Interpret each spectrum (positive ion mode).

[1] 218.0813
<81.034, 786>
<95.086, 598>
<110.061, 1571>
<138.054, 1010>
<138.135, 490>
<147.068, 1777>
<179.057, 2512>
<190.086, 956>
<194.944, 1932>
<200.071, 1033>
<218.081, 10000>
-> Composition C12H12NO3+; not identified further. Retention time: 2.4 min.
Assigned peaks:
- m/z 81.034 C5H5O+
- m/z 110.061 C6H8NO+
- m/z 138.054 C7H8NO2+ (loss of C5H4O)
- m/z 147.068 C9H9NO+•
- m/z 179.057 C9H9NO3+•
- m/z 190.086 C11H12NO2+ (loss of CO)
- m/z 200.071 C12H10NO2+ (loss of H2O)
- m/z 218.081 C12H12NO3+ precursor
Structure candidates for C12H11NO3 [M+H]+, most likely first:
- N-(1,3-benzodioxol-5-yl)pent-4-ynamide, C#CCCC(=O)Nc1ccc2c(c1)OCO2 (0.19)
- not listed (0.81)

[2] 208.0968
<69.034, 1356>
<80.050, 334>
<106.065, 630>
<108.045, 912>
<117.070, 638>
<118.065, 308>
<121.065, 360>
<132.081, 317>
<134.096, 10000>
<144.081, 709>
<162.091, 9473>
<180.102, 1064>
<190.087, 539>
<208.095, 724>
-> Composition C11H14NO3+; not identified further. Retention time: 2.4 min.
Assigned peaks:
- m/z 69.034 C4H5O+
- m/z 106.065 C7H8N+
- m/z 108.045 C6H6NO+
- m/z 117.070 C9H9+ (loss of C2H5NO3)
- m/z 134.096 C9H12N+ (loss of C2H2O3)
- m/z 144.081 C10H10N+ (loss of CH2O2 + H2O)
- m/z 162.091 C10H12NO+ (loss of CH2O2)
- m/z 180.102 C10H14NO2+ (loss of CO)
- m/z 190.087 C11H12NO2+ (loss of H2O)
- m/z 208.095 C11H14NO3+ precursor

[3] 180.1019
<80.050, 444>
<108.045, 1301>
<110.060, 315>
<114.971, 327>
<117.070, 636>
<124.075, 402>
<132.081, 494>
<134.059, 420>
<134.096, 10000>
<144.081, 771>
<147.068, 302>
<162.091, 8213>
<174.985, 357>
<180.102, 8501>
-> Likely formula C10H13NO2 ([M+H]+, ion C10H14NO2+). Retention time: 2.4 min.
Assigned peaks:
- m/z 80.050 C5H6N+
- m/z 108.045 C6H6NO+ (loss of C4H8O)
- m/z 117.070 C9H9+ (loss of CH5NO2)
- m/z 124.075 C7H10NO+ (loss of C3H4O)
- m/z 132.081 C9H10N+ (loss of CH4O2)
- m/z 134.096 C9H12N+ (loss of CH2O2)
- m/z 144.081 C10H10N+ (loss of 2 H2O)
- m/z 162.091 C10H12NO+ (loss of H2O)
- m/z 180.102 C10H14NO2+ precursor

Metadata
Listed for the study as a whole: Botrytis cinerea, Bacillus subtilis
Acquired on: Q Exactive HF
Preparation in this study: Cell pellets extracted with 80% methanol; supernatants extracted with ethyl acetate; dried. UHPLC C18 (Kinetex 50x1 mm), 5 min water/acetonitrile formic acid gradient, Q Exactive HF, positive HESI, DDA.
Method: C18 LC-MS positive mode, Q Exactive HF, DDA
Dataset: Botrytis-Bacillus - Interaction
Accession: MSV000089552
